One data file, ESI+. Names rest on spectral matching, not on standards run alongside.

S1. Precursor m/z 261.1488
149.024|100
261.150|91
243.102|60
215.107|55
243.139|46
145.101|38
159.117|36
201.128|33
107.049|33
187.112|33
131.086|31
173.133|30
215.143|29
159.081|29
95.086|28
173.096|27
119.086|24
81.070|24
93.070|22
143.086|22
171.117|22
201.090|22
Fragment formulas: 243.139 C16H19O2+, 215.107 C14H15O2+, 149.024 C8H5O3+, 145.101 C11H13+. Composition C16H21O3+; not identified further. Retention time: 0.1 min.

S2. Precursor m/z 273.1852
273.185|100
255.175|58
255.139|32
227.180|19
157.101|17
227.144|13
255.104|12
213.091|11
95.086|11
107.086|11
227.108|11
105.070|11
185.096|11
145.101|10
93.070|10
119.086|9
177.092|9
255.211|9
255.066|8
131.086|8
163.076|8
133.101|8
Assigned ions: 255.175 C18H23O+, 227.180 C17H23+, 227.144 C16H19O+, 157.101 C12H13+, 107.086 C8H11+, 95.086 C7H11+. Composition C18H25O2+; not identified further. Retention time: 0.1 min.

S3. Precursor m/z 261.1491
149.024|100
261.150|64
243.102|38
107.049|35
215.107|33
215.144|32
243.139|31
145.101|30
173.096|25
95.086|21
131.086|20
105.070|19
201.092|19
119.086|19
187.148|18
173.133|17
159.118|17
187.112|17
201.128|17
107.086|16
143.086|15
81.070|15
Peaks explained: 149.024 C8H5O3+, 107.049 C7H7O+. Composition C16H21O3+; not identified further. Retention time: 0.5 min.

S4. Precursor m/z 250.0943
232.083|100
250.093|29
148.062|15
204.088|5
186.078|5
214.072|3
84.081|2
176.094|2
Fragment formulas: 232.083 C10H10N5O2+, 204.088 C9H10N5O+, 186.078 C9H8N5+, 148.062 C6H6N5+. C10H12N5O3+; most likely C10H11N5O3 as [M+H]+. No structure assigned. Retention time: 1.0 min.
Candidates for C10H11N5O3 [M+H]+, with the chance of each: 8% O=C(O)C(=CCNc1ncnc2nc[nH]c12)CO (in silico); 6% 8,5'-Cyclo-2'-deoxyadenosine, Nc1ncnc2c1nc1n2C2CC(O)C(O2)C1O; 86% other

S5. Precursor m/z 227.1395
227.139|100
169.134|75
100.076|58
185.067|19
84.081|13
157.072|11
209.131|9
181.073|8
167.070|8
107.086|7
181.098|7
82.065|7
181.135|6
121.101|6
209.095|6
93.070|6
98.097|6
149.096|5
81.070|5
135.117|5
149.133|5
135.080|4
Assigned ions: 169.134 C9H17N2O+, 167.070 C9H11O3+, 100.076 C5H10NO+, 84.081 C5H10N+. Tentative composition C11H19N2O3+. Retention time: 1.1 min.

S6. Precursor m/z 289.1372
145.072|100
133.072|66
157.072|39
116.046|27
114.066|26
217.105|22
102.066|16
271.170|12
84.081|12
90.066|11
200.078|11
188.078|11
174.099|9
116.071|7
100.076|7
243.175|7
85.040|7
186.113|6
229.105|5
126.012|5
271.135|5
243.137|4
Fragment formulas: 157.072 C5H9N4O2+, 145.072 C4H9N4O2+. Composition C8H17N8O4+; not identified further. Retention time: 1.2 min.

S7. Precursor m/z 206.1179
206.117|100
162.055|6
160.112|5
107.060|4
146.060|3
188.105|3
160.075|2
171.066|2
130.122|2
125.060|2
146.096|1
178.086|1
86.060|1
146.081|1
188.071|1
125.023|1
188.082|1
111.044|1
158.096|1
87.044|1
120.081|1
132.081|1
Assigned ions: 162.055 C9H8NO2+, 160.112 C11H14N+, 160.075 C10H10NO+, 146.060 C9H8NO+. Composition C12H16NO2+; not identified further. Retention time: 1.4 min.

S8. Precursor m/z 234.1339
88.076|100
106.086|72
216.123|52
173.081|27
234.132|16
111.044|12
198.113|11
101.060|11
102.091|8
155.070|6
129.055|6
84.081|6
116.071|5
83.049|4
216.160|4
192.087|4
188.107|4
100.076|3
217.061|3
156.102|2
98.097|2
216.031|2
Fragments: 216.123 C10H18NO4+, 198.113 C10H16NO3+, 173.081 C8H13O4+, 111.044 C6H7O2+, 106.086 C4H12NO2+, 88.076 C4H10NO+. C10H20NO5+; most likely C10H19NO5 as [M+H]+. No structure assigned. Retention time: 1.4 min.
Candidates for C10H19NO5 [M+H]+, with the chance of each: 8% O=C(O)CCCCC(=O)OCCNCCO (in silico); 4% 6-[bis(2-hydroxyethyl)amino]-6-oxohexanoic acid, O=C(O)CCCCC(=O)N(CCO)CCO (in silico); 88% other

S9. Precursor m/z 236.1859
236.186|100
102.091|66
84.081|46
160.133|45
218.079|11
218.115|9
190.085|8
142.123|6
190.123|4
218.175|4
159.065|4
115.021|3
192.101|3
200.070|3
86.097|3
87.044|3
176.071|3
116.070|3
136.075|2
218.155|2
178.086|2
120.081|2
C11H26NO4+; most likely C11H25NO4 as [M+H]+. No structure assigned. Retention time: 1.4 min.

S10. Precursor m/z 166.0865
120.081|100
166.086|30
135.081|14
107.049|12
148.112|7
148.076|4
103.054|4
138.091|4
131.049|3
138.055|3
Composition C9H12NO2+; not identified further. Retention time: 1.4 min.

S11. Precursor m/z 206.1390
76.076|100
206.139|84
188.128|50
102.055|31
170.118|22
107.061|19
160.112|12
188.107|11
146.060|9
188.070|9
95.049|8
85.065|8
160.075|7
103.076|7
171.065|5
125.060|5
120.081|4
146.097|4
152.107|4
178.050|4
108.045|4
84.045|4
Losses: H2O (water) to 188.128, H4O2 (two waters) to 170.118. [M+H]+ of C9H19NO4. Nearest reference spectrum Dexpanthenol, CC(C)(CO)C(O)C(=O)NCCCO; the fit is partial, so an isomer is as likely. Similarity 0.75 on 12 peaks. Retention time: 1.7 min.

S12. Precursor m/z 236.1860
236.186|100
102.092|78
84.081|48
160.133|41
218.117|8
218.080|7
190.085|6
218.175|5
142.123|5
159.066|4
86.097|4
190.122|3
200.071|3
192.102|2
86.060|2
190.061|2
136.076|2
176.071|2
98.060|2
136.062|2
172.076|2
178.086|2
Peaks explained: 218.175 C11H24NO3+, 160.133 C8H18NO2+, 142.123 C8H16NO+, 102.092 C5H12NO+, 86.097 C5H12N+, 84.081 C5H10N+. C11H26NO4+; most likely C11H25NO4 as [M+H]+. No structure assigned. Retention time: 1.9 min.

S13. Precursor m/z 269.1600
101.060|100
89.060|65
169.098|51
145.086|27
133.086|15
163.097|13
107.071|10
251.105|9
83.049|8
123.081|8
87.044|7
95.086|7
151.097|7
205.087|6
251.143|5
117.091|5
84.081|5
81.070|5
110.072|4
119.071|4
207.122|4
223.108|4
Fragment formulas: 145.086 C7H13O3+, 101.060 C5H9O2+, 89.060 C4H9O2+. C11H25O7+; most likely C11H24O7 as [M+H]+. No structure assigned. Retention time: 2.0 min.
Candidates for C11H24O7 [M+H]+, with the chance of each: 8% OCCOCCOCCOCC(CO)(CO)CO; 5% OCCOCCOCCOCC(O)COCCO (in silico); 4% 5-[2-[2-(2-hydroxyethoxy)ethoxy]ethoxy]pentane-1,2,4-triol, OCCOCCOCCOCC(O)CC(O)CO; 83% other

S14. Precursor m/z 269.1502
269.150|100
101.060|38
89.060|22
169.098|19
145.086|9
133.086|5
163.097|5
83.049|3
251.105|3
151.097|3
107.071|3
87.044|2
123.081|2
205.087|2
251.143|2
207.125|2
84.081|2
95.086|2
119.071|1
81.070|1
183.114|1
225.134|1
Fragments: 169.098 C8H13N2O2+, 101.060 C5H9O2+, 89.060 C4H9O2+. Tentative composition C13H21N2O4+. Retention time: 2.0 min.

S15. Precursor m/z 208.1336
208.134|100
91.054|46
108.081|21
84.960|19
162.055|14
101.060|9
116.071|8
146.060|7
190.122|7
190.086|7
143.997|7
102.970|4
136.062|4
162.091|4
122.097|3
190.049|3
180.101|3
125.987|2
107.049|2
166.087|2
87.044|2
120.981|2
Main product ions: 190.122 C12H16NO+, 146.060 C9H8NO+, 116.071 C5H10NO2+, 108.081 C7H10N+, 101.060 C5H9O2+, 91.054 C7H7+. Composition C12H18NO2+; not identified further. Retention time: 2.1 min.

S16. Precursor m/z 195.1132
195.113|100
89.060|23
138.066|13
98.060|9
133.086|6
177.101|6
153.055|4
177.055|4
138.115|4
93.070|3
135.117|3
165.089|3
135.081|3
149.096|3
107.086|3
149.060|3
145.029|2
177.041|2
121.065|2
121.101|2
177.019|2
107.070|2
Peaks explained: 149.060 C9H9O2+, 135.081 C9H11O+, 121.065 C8H9O+, 107.086 C8H11+, 98.060 C5H8NO+, 93.070 C7H9+. Composition C10H15N2O2+; not identified further. Retention time: 2.2 min.

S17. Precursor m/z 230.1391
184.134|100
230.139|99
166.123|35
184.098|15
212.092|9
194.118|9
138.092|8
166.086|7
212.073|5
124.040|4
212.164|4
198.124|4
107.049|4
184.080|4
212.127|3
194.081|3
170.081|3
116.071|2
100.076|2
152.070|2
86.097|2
Peaks explained: 184.134 C10H18NO2+, 166.123 C10H16NO+. C11H20NO4+; most likely C11H19NO4 as [M+H]+. No structure assigned. Class: Carboxylic acids and derivatives. Retention time: 2.3 min.
Candidates for C11H19NO4 [M+H]+, with the chance of each: 24% 1-(5-carboxypentyl)pyrrolidine-2-carboxylic acid, O=C(O)CCCCCN1CCCC1C(=O)O; 13% CC(C)CC(C(=O)O)N1CCCC1C(=O)O; 5% O=C(O)CCCC(NC1CCCC1)C(=O)O; 3% C=CCCCNC(CCCC(=O)O)C(=O)O (in silico); 55% other

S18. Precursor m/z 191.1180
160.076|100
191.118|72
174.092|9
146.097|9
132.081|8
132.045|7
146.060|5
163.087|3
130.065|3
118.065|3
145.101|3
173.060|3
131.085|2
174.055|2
Peaks explained: 160.076 C10H10NO+, 132.081 C9H10N+. C11H14N2O, [M+H]+: alline or an isomer (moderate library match). CN1CCC2(O)c3ccccc3NC12. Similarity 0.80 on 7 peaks. Retention time: 2.4 min.

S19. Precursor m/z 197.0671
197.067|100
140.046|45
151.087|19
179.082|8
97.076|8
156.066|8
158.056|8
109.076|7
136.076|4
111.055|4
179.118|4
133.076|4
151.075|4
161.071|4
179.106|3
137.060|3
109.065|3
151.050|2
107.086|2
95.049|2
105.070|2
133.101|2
Main product ions: 158.056 C5H8N3O3+, 140.046 C5H6N3O2+, 97.076 C5H9N2+. C7H9N4O3+; most likely C7H8N4O3 as [M+H]+. No structure assigned. Retention time: 2.4 min.
Candidates for C7H8N4O3 [M+H]+, with the chance of each: 16% 1,7-dimethyluric acid, Cn1c(=O)[nH]c2[nH]c(=O)n(C)c2c1=O; 84% other

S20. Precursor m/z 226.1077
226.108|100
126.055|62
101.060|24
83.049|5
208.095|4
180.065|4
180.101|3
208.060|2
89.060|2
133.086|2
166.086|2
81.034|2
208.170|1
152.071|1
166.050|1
Fragment formulas: 180.065 C9H10NO3+, 126.055 C6H8NO2+, 101.060 C5H9O2+, 83.049 C5H7O+. C11H16NO4+; most likely C11H15NO4 as [M+H]+. No structure assigned. Retention time: 2.4 min.
Candidates for C11H15NO4 [M+H]+, with the chance of each: 4% 5-(3-hydroxy-2-methyl-4-oxo-1-pyridinyl)pentanoic acid, Cc1c(O)c(=O)ccn1CCCCC(=O)O; 4% Cc1cc(O)cc(=O)n1CCCCC(=O)O (in silico); 3% 4-(3,4-dimethyl-2,5-dioxopyrrol-1-yl)pentanoic acid, CC1=C(C)C(=O)N(C(C)CCC(=O)O)C1=O; 89% other

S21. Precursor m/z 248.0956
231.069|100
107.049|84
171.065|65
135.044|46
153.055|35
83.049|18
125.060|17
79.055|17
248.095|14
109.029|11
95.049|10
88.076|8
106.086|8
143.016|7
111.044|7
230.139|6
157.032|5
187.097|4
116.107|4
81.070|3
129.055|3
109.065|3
Peaks explained: 231.069 C10H15O4S+, 171.065 C8H11O4+, 153.055 C8H9O3+, 135.044 C8H7O2+, 107.049 C7H7O+, 83.049 C5H7O+. Composition C10H18NO4S+; not identified further. Retention time: 2.5 min.

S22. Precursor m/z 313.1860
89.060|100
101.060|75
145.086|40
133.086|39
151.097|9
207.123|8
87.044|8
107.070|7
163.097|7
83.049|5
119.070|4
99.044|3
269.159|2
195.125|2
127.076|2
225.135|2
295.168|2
C13H29O8+; most likely C13H28O8 as [M+H]+. No structure assigned. Retention time: 2.6 min.

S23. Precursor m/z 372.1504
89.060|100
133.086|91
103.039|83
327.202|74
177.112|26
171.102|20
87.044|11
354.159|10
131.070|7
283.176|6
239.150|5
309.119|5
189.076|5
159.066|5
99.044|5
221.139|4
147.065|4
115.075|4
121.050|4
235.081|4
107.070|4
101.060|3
Assigned ions: 177.112 C8H17O4+, 171.102 C9H15O3+, 131.070 C6H11O3+, 103.039 C4H7O3+, 89.060 C4H9O2+, 87.044 C4H7O2+. C13H26NO11+; most likely C13H22O11 as [M+NH4]+. No structure assigned. Retention time: 2.8 min.

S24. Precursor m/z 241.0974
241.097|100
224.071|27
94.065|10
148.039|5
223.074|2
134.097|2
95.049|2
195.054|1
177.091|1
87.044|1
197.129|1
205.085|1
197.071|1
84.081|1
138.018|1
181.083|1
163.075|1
Assigned ions: 224.071 C14H10NO2+, 94.065 C6H8N+. C14H13N2O2+; most likely C14H12N2O2 as [M+H]+. No structure assigned. Retention time: 3.0 min.

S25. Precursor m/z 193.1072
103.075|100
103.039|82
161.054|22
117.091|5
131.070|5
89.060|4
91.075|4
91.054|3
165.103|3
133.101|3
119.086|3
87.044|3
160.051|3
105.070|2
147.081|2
Peaks explained: 131.070 C6H11O3+, 117.091 C6H13O2+, 103.075 C5H11O2+, 103.039 C4H7O3+, 89.060 C4H9O2+. C8H17O5+; most likely C8H16O5 as [M+H]+. No structure assigned. Retention time: 3.1 min.

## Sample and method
Source given for the study: environmental samples
Acquired on: Q Exactive
Material: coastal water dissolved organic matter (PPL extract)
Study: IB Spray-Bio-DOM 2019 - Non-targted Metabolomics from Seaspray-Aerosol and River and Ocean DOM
